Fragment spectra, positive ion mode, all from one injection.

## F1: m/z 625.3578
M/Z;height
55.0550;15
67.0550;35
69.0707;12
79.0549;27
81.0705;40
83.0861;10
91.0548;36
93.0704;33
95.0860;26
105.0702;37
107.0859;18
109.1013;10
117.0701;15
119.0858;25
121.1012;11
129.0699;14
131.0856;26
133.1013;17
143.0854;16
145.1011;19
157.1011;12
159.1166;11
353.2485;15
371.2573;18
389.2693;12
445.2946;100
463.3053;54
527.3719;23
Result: The ion is C33H53O11+. Energy setting: 27.5.
Peaks: 55.0550 C4H7+ | 67.0550 C5H7+ | 69.0707 C5H9+ | 79.0549 C6H7+ | 81.0705 C6H9+ | 83.0861 C6H11+ | 91.0548 C7H7+ | 93.0704 C7H9+ | 95.0860 C7H11+ | 105.0702 C8H9+ | 107.0859 C8H11+ | 109.1013 C8H13+ | 117.0701 C9H9+ | 119.0858 C9H11+ | 121.1012 C9H13+ | 129.0699 C10H9+ | 131.0856 C10H11+ | 133.1013 C10H13+ | 143.0854 C11H11+ | 145.1011 C11H13+ | 157.1011 C12H13+ | 159.1166 C12H15+ | 353.2485 C24H33O2+ | 371.2573 C24H35O3+ | 389.2693 C24H37O4+ | 445.2946 C27H41O5+ | 463.3053 C27H43O6+

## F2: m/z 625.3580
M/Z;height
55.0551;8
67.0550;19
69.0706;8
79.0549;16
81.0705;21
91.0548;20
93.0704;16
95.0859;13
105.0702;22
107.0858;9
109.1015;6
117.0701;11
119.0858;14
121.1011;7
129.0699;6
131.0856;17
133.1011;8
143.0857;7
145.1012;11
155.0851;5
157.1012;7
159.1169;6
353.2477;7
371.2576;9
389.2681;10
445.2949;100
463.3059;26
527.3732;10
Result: The ion is C33H53O11+. Energy setting: 27.5.
Peaks: 55.0551 C4H7+ | 67.0550 C5H7+ | 69.0706 C5H9+ | 79.0549 C6H7+ | 81.0705 C6H9+ | 91.0548 C7H7+ | 93.0704 C7H9+ | 95.0859 C7H11+ | 105.0702 C8H9+ | 107.0858 C8H11+ | 109.1015 C8H13+ | 117.0701 C9H9+ | 119.0858 C9H11+ | 121.1011 C9H13+ | 129.0699 C10H9+ | 131.0856 C10H11+ | 133.1011 C10H13+ | 143.0857 C11H11+ | 145.1012 C11H13+ | 155.0851 C12H11+ | 157.1012 C12H13+ | 159.1169 C12H15+ | 353.2477 C24H33O2+ | 371.2576 C24H35O3+ | 389.2681 C24H37O4+ | 445.2949 C27H41O5+ | 463.3059 C27H43O6+

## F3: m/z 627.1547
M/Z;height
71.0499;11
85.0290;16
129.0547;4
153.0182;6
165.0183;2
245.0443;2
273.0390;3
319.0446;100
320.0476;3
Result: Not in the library, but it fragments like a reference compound (CC1OC(OCC2OC(Oc3c(-c4cccc(O)c4O)oc4cc(O)cc(O)c4c3=O)C(O)C(O)C2O)C(O)C(O)C1O) offset by +15.9949 = +O. Ion C27H31O17+, neutral C27H30O17. Reads as an extra oxygen (hydroxylated or oxidized form). Energy setting: 27.5.
Peaks: 71.0499 C4H7O+ | 85.0290 C4H5O2+ | 129.0547 C6H9O3+ | 153.0182 C7H5O4+ | 165.0183 C8H5O4+ | 245.0443 C13H9O5+ | 273.0390 C14H9O6+ | 319.0446 C15H11O8+

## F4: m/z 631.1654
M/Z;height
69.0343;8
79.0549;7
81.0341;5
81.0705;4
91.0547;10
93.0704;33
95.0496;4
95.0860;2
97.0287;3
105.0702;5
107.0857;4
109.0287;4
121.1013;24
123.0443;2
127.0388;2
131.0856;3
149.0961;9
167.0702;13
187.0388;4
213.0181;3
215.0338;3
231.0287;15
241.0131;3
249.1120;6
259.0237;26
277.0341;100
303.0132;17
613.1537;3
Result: Ion formula probably C30H31O15+. Energy setting: 27.5.
Peaks: 69.0343 C4H5O+ | 79.0549 C6H7+ | 81.0341 C5H5O+ | 91.0547 C7H7+ | 93.0704 C7H9+ | 105.0702 C8H9+ | 109.0287 C6H5O2+ | 121.1013 C9H13+ | 149.0961 C10H13O+ | 167.0702 C9H11O3+ | 231.0287 C12H7O5+ | 249.1120 C14H17O4+ | 259.0237 C13H7O6+ | 277.0341 C13H9O7+

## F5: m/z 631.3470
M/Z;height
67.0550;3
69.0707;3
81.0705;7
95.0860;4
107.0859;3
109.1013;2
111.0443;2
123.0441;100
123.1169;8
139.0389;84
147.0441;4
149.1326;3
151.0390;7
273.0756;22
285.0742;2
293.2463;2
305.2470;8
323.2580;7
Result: The ion is C35H51O10+. Energy setting: 27.5.
Peaks: 81.0705 C6H9+ | 123.0441 C7H7O2+ | 123.1169 C9H15+ | 139.0389 C7H7O3+ | 151.0390 C8H7O3+ | 273.0756 C15H13O5+ | 305.2470 C20H33O2+ | 323.2580 C20H35O3+

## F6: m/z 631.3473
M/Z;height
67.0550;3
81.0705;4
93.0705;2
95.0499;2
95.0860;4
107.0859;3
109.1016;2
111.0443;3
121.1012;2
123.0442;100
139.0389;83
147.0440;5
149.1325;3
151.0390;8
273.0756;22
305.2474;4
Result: The ion is C35H51O10+. Energy setting: 27.5.
Peaks: 81.0705 C6H9+ | 123.0442 C7H7O2+ | 139.0389 C7H7O3+ | 147.0440 C9H7O2+ | 151.0390 C8H7O3+ | 273.0756 C15H13O5+

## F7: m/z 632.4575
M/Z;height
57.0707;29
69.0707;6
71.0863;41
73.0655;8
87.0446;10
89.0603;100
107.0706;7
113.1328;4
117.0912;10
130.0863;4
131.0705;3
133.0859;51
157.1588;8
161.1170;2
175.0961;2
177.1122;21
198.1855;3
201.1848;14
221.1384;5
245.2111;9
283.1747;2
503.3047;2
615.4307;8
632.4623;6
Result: C30H66NO12+; most likely C30H62O12 as [M+NH4]+. No structure assigned. Class: Organooxygen compounds. Energy setting: 27.5.
Possible structures for C30H62O12 [M+NH4]+ (probability): CCCCCCCCOCCOCCOCCOCCOCCOCCOCCOCCOCCOCCOCCO (0.43) | not listed (0.57)
Peaks: 57.0707 C4H9+ | 69.0707 C5H9+ | 71.0863 C5H11+ | 73.0655 C4H9O+ | 87.0446 C4H7O2+ | 89.0603 C4H9O2+ | 107.0706 C4H11O3+ | 113.1328 C8H17+ | 117.0912 C6H13O2+ | 133.0859 C6H13O3+ | 157.1588 C10H21O+ | 177.1122 C8H17O4+ | 201.1848 C12H25O2+ | 221.1384 C10H21O5+ | 245.2111 C14H29O3+ | 615.4307 C30H63O12+ loss of NH3 | 632.4623 C30H66NO12+ precursor

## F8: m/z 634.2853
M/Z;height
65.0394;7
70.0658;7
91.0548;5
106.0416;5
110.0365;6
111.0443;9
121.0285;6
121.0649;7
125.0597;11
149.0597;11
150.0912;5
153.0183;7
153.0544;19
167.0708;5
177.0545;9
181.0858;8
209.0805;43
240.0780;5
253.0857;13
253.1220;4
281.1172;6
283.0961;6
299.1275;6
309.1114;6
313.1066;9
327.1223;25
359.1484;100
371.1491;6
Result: C32H44NO12+; most likely C32H40O12 as [M+NH4]+. No structure assigned. Energy setting: 27.5.
Possible structures for C32H40O12 [M+NH4]+ (probability): COc1cc(C(O)C(CO)Oc2c(OC)cc(C3Oc4c(OC)cc(CCCO)cc4C3CO)cc2OC)cc(OC)c1O (in silico) (0.15) | not listed (0.85)
Peaks: 65.0394 C5H5+ | 91.0548 C7H7+ | 111.0443 C6H7O2+ | 121.0285 C7H5O2+ | 121.0649 C8H9O+ | 125.0597 C7H9O2+ | 149.0597 C9H9O2+ | 150.0912 C9H12NO+ | 153.0183 C7H5O4+ | 153.0544 C8H9O3+ | 167.0708 C9H11O3+ | 177.0545 C10H9O3+ | 181.0858 C10H13O3+ | 209.0805 C11H13O4+ | 253.0857 C16H13O3+ | 253.1220 C17H17O2+ | 281.1172 C18H17O3+ | 283.0961 C17H15O4+ | 299.1275 C18H19O4+ | 309.1114 C19H17O4+ | 313.1066 C18H17O5+ | 327.1223 C19H19O5+ | 359.1484 C20H23O6+ | 371.1491 C21H23O6+

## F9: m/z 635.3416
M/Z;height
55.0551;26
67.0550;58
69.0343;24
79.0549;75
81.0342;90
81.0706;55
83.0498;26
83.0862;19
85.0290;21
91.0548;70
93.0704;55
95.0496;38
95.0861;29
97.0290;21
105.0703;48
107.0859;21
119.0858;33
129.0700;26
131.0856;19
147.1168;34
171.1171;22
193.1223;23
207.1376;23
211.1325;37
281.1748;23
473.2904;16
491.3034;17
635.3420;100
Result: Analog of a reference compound (C=C1CCC2C(C)(COC3OC(COC(=O)CC(=O)O)C(O)C(O)C3O)CCCC2(C)C1CCC1=CCOC1=O); mass difference +68.0626, +C5H8. Formula C34H50O11, [M+H]+. Treat the relationship as a lead only. Energy setting: 27.5.
Peaks: 55.0551 C4H7+ | 67.0550 C5H7+ | 69.0343 C4H5O+ | 79.0549 C6H7+ | 81.0342 C5H5O+ | 81.0706 C6H9+ | 83.0498 C5H7O+ | 83.0862 C6H11+ | 85.0290 C4H5O2+ | 91.0548 C7H7+ | 93.0704 C7H9+ | 95.0496 C6H7O+ | 95.0861 C7H11+ | 97.0290 C5H5O2+ | 105.0703 C8H9+ | 107.0859 C8H11+ | 119.0858 C9H11+ | 129.0700 C10H9+ | 131.0856 C10H11+ | 147.1168 C11H15+ | 193.1223 C12H17O2+ | 207.1376 C13H19O2+ | 635.3420 C34H51O11+ precursor

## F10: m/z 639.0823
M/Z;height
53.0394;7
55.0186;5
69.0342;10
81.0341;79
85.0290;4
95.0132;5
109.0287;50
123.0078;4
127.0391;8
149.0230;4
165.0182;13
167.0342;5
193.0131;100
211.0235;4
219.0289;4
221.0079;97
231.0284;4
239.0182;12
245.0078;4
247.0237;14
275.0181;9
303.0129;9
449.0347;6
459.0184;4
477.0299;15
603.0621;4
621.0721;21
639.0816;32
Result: Formula only (level 4): ion C26H23O19+; adduct uncertain. Energy setting: 27.5.
Peaks: 53.0394 C4H5+ | 55.0186 C3H3O+ | 69.0342 C4H5O+ | 81.0341 C5H5O+ | 85.0290 C4H5O2+ | 95.0132 C5H3O2+ | 109.0287 C6H5O2+ | 127.0391 C6H7O3+ | 165.0182 C8H5O4+ | 167.0342 C8H7O4+ | 193.0131 C9H5O5+ | 239.0182 C10H7O7+ | 247.0237 C12H7O6+ | 275.0181 C13H7O7+ | 449.0347 C19H13O13+ | 459.0184 C20H11O13+ | 477.0299 C20H13O14+ | 621.0721 C26H21O18+ loss of H2O | 639.0816 C26H23O19+ precursor

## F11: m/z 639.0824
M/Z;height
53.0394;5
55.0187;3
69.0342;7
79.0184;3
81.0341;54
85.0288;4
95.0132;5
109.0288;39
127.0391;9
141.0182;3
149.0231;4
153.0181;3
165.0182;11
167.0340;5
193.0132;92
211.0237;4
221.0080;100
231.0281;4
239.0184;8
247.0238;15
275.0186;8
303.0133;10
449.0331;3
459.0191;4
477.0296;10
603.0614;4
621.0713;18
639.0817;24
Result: Formula only (level 4): ion C26H23O19+; adduct uncertain. Energy setting: 27.5.
Peaks: 53.0394 C4H5+ | 69.0342 C4H5O+ | 81.0341 C5H5O+ | 85.0288 C4H5O2+ | 95.0132 C5H3O2+ | 109.0288 C6H5O2+ | 127.0391 C6H7O3+ | 165.0182 C8H5O4+ | 167.0340 C8H7O4+ | 193.0132 C9H5O5+ | 239.0184 C10H7O7+ | 247.0238 C12H7O6+ | 275.0186 C13H7O7+ | 477.0296 C20H13O14+ | 603.0614 C26H19O17+ loss of 2 H2O | 621.0713 C26H21O18+ loss of H2O | 639.0817 C26H23O19+ precursor

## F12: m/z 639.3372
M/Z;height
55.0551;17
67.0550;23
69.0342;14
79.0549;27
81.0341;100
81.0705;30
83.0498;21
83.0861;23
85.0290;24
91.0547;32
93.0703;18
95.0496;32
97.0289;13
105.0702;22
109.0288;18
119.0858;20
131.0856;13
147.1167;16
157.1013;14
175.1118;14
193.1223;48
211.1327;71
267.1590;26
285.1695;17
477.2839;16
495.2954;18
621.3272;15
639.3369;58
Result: Ion formula probably C33H51O12+. Energy setting: 27.5.
Peaks: 55.0551 C4H7+ | 67.0550 C5H7+ | 69.0342 C4H5O+ | 79.0549 C6H7+ | 81.0341 C5H5O+ | 81.0705 C6H9+ | 83.0498 C5H7O+ | 83.0861 C6H11+ | 85.0290 C4H5O2+ | 91.0547 C7H7+ | 93.0703 C7H9+ | 95.0496 C6H7O+ | 97.0289 C5H5O2+ | 105.0702 C8H9+ | 109.0288 C6H5O2+ | 119.0858 C9H11+ | 131.0856 C10H11+ | 147.1167 C11H15+ | 157.1013 C12H13+ | 175.1118 C12H15O+ | 193.1223 C12H17O2+ | 211.1327 C12H19O3+ | 267.1590 C15H23O4+ | 285.1695 C15H25O5+ | 477.2839 C27H41O7+ | 495.2954 C27H43O8+ | 621.3272 C33H49O11+ loss of H2O | 639.3369 C33H51O12+ precursor

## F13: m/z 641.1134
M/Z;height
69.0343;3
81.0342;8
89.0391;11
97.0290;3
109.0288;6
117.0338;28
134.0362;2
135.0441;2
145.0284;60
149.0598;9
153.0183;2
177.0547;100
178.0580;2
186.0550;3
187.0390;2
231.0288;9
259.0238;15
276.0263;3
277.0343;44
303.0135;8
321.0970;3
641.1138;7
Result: The ion is C30H25O16+. Class: Tannins. Energy setting: 27.5.
Peaks: 81.0342 C5H5O+ | 89.0391 C7H5+ | 109.0288 C6H5O2+ | 117.0338 C8H5O+ | 145.0284 C9H5O2+ | 149.0598 C9H9O2+ | 177.0547 C10H9O3+ | 231.0288 C12H7O5+ | 259.0238 C13H7O6+ | 277.0343 C13H9O7+ | 641.1138 C30H25O16+ precursor

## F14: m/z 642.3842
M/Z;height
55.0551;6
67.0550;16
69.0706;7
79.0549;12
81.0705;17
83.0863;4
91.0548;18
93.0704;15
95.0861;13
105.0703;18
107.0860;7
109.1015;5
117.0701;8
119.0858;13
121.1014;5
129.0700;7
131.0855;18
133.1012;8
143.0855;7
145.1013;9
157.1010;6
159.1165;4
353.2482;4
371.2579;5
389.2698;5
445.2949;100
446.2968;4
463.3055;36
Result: C33H56NO11+; most likely C33H52O11 as [M+NH4]+. No structure assigned. Energy setting: 27.5.
Peaks: 55.0551 C4H7+ | 67.0550 C5H7+ | 69.0706 C5H9+ | 79.0549 C6H7+ | 81.0705 C6H9+ | 91.0548 C7H7+ | 93.0704 C7H9+ | 95.0861 C7H11+ | 105.0703 C8H9+ | 107.0860 C8H11+ | 109.1015 C8H13+ | 117.0701 C9H9+ | 119.0858 C9H11+ | 121.1014 C9H13+ | 129.0700 C10H9+ | 131.0855 C10H11+ | 133.1012 C10H13+ | 143.0855 C11H11+ | 145.1013 C11H13+ | 157.1010 C12H13+ | 159.1165 C12H15+ | 353.2482 C24H33O2+ | 371.2579 C24H35O3+ | 389.2698 C24H37O4+ | 445.2949 C27H41O5+ | 463.3055 C27H43O6+

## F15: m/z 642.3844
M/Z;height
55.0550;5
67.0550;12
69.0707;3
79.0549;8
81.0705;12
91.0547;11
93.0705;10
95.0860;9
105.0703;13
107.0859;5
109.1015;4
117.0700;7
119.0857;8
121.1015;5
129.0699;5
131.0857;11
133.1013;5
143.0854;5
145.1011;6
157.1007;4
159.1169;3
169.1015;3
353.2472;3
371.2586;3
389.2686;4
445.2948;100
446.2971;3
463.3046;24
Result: C33H56NO11+; most likely C33H52O11 as [M+NH4]+. No structure assigned. Energy setting: 27.5.
Peaks: 55.0550 C4H7+ | 67.0550 C5H7+ | 79.0549 C6H7+ | 81.0705 C6H9+ | 91.0547 C7H7+ | 93.0705 C7H9+ | 95.0860 C7H11+ | 105.0703 C8H9+ | 107.0859 C8H11+ | 109.1015 C8H13+ | 117.0700 C9H9+ | 119.0857 C9H11+ | 121.1015 C9H13+ | 129.0699 C10H9+ | 131.0857 C10H11+ | 133.1013 C10H13+ | 143.0854 C11H11+ | 145.1011 C11H13+ | 389.2686 C24H37O4+ | 445.2948 C27H41O5+ | 463.3046 C27H43O6+

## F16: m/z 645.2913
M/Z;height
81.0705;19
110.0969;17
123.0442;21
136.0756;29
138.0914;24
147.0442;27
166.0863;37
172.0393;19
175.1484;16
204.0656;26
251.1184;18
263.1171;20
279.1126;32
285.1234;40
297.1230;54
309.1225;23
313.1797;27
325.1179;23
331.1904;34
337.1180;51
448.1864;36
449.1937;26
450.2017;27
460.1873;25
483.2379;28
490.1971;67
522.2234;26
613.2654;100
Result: C35H41N4O8+; most likely C35H40N4O8 as [M+H]+. No structure assigned. Class: Tetrapyrroles and derivatives. Energy setting: 27.5.
Possible structures for C35H40N4O8 [M+H]+ (probability): C=CC1=C(C)C(Cc2[nH]c(C3c4[nH]c(Cc5[nH]c(C=O)c(C)c5CCO)c(C)c4C(=O)C3C(=O)OC)c(CCC(=O)O)c2C)NC1=O (0.30) | not listed (0.70)
Peaks: 81.0705 C6H9+ | 110.0969 C7H12N+ | 123.0442 C7H7O2+ | 136.0756 C8H10NO+ | 138.0914 C8H12NO+ | 147.0442 C9H7O2+ | 166.0863 C9H12NO2+ | 172.0393 C10H6NO2+ | 175.1484 C13H19+ | 204.0656 C11H10NO3+ | 251.1184 C16H15N2O+ | 279.1126 C17H15N2O2+ | 285.1234 C16H17N2O3+ | 297.1230 C17H17N2O3+ | 313.1797 C20H25O3+ | 325.1179 C18H17N2O4+ | 331.1904 C20H27O4+ | 337.1180 C19H17N2O4+ | 448.1864 C25H26N3O5+ | 449.1937 C22H29N2O8+ | 450.2017 C25H28N3O5+ | 460.1873 C26H26N3O5+ | 490.1971 C27H28N3O6+ | 522.2234 C28H32N3O7+ | 613.2654 C34H37N4O7+ loss of CH4O

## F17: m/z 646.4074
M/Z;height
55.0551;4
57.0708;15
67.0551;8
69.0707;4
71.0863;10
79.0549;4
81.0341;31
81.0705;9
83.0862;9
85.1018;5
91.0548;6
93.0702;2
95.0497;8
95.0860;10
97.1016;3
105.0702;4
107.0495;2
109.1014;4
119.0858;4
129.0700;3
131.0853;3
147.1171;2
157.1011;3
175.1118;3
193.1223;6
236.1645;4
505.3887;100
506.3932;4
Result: The ion is C33H61NO9P+. Class: Glycerophospholipids. Energy setting: 27.5.
Peaks: 57.0708 C4H9+ | 67.0551 C5H7+ | 71.0863 C5H11+ | 79.0549 C6H7+ | 81.0341 C5H5O+ | 81.0705 C6H9+ | 83.0862 C6H11+ | 85.1018 C6H13+ | 91.0548 C7H7+ | 95.0497 C6H7O+ | 95.0860 C7H11+ | 119.0858 C9H11+ | 193.1223 C12H17O2+ | 236.1645 C14H22NO2+ | 505.3887 C31H53O5+

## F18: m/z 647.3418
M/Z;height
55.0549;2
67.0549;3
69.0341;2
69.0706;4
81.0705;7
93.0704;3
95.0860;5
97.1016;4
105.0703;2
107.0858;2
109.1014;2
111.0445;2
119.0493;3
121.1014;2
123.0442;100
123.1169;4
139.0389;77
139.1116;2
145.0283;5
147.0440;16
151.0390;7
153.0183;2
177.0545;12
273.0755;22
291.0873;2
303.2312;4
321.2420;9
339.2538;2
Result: The ion is C35H51O11+. Class: Flavonoids. Energy setting: 27.5.
Peaks: 81.0705 C6H9+ | 95.0860 C7H11+ | 97.1016 C7H13+ | 123.0442 C7H7O2+ | 123.1169 C9H15+ | 139.0389 C7H7O3+ | 145.0283 C9H5O2+ | 147.0440 C9H7O2+ | 151.0390 C8H7O3+ | 177.0545 C10H9O3+ | 273.0755 C15H13O5+ | 321.2420 C20H33O3+

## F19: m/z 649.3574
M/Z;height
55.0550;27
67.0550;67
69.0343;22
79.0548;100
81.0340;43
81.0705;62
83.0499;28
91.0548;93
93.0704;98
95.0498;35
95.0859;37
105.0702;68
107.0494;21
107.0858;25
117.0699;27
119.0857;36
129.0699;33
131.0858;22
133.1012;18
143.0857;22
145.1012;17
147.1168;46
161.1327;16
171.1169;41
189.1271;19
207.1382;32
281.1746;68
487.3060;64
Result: The ion is C35H53O11+. Energy setting: 27.5.
Peaks: 55.0550 C4H7+ | 67.0550 C5H7+ | 69.0343 C4H5O+ | 79.0548 C6H7+ | 81.0340 C5H5O+ | 81.0705 C6H9+ | 83.0499 C5H7O+ | 91.0548 C7H7+ | 93.0704 C7H9+ | 95.0498 C6H7O+ | 95.0859 C7H11+ | 105.0702 C8H9+ | 107.0494 C7H7O+ | 107.0858 C8H11+ | 117.0699 C9H9+ | 119.0857 C9H11+ | 129.0699 C10H9+ | 131.0858 C10H11+ | 133.1012 C10H13+ | 143.0857 C11H11+ | 145.1012 C11H13+ | 147.1168 C11H15+ | 161.1327 C12H17+ | 171.1169 C13H15+ | 189.1271 C13H17O+ | 207.1382 C13H19O2+ | 281.1746 C16H25O4+ | 487.3060 C29H43O6+

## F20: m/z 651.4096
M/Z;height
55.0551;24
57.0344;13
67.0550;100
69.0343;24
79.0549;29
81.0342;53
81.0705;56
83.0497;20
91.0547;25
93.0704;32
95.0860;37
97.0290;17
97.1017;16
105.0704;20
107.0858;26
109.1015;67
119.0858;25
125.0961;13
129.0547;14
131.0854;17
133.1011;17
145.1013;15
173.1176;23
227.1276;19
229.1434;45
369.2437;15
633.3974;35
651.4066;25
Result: The ion is C36H59O10+. Energy setting: 27.5.
Peaks: 55.0551 C4H7+ | 57.0344 C3H5O+ | 67.0550 C5H7+ | 69.0343 C4H5O+ | 79.0549 C6H7+ | 81.0342 C5H5O+ | 81.0705 C6H9+ | 83.0497 C5H7O+ | 91.0547 C7H7+ | 93.0704 C7H9+ | 95.0860 C7H11+ | 97.0290 C5H5O2+ | 97.1017 C7H13+ | 105.0704 C8H9+ | 107.0858 C8H11+ | 109.1015 C8H13+ | 119.0858 C9H11+ | 125.0961 C8H13O+ | 129.0547 C6H9O3+ | 131.0854 C10H11+ | 133.1011 C10H13+ | 145.1013 C11H13+ | 173.1176 C9H17O3+ | 227.1276 C12H19O4+ | 229.1434 C12H21O4+ | 369.2437 C24H33O3+ | 651.4066 C36H59O10+ precursor

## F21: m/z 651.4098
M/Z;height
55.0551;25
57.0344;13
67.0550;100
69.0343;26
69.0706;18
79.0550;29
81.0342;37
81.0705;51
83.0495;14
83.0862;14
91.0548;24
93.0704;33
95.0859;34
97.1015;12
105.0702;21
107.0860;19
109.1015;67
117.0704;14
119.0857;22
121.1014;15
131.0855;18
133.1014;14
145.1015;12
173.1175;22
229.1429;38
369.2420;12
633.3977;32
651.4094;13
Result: The ion is C36H59O10+. Energy setting: 27.5.
Peaks: 55.0551 C4H7+ | 57.0344 C3H5O+ | 67.0550 C5H7+ | 69.0343 C4H5O+ | 69.0706 C5H9+ | 79.0550 C6H7+ | 81.0342 C5H5O+ | 81.0705 C6H9+ | 83.0495 C5H7O+ | 83.0862 C6H11+ | 91.0548 C7H7+ | 93.0704 C7H9+ | 95.0859 C7H11+ | 97.1015 C7H13+ | 105.0702 C8H9+ | 107.0860 C8H11+ | 109.1015 C8H13+ | 117.0704 C9H9+ | 119.0857 C9H11+ | 121.1014 C9H13+ | 131.0855 C10H11+ | 133.1014 C10H13+ | 145.1015 C11H13+ | 173.1175 C9H17O3+ | 229.1429 C12H21O4+ | 369.2420 C24H33O3+ | 651.4094 C36H59O10+ precursor

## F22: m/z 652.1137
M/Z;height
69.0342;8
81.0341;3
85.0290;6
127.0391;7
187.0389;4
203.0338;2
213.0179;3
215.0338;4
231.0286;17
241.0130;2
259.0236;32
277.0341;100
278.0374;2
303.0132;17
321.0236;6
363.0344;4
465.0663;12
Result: C27H26NO18+; most likely C27H22O18 as [M+NH4]+. No structure assigned. Class: Tannins. Energy setting: 27.5.
Peaks: 69.0342 C4H5O+ | 85.0290 C4H5O2+ | 127.0391 C6H7O3+ | 187.0389 C11H7O3+ | 231.0286 C12H7O5+ | 259.0236 C13H7O6+ | 277.0341 C13H9O7+ | 321.0236 C14H9O9+ | 465.0663 C20H17O13+

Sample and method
Source given for the study: Vernicia fordii
Mass spectrometer: Q Exactive
Project: Reference metabolome of Vernicia fordii, several tissues, redundant spectra removed
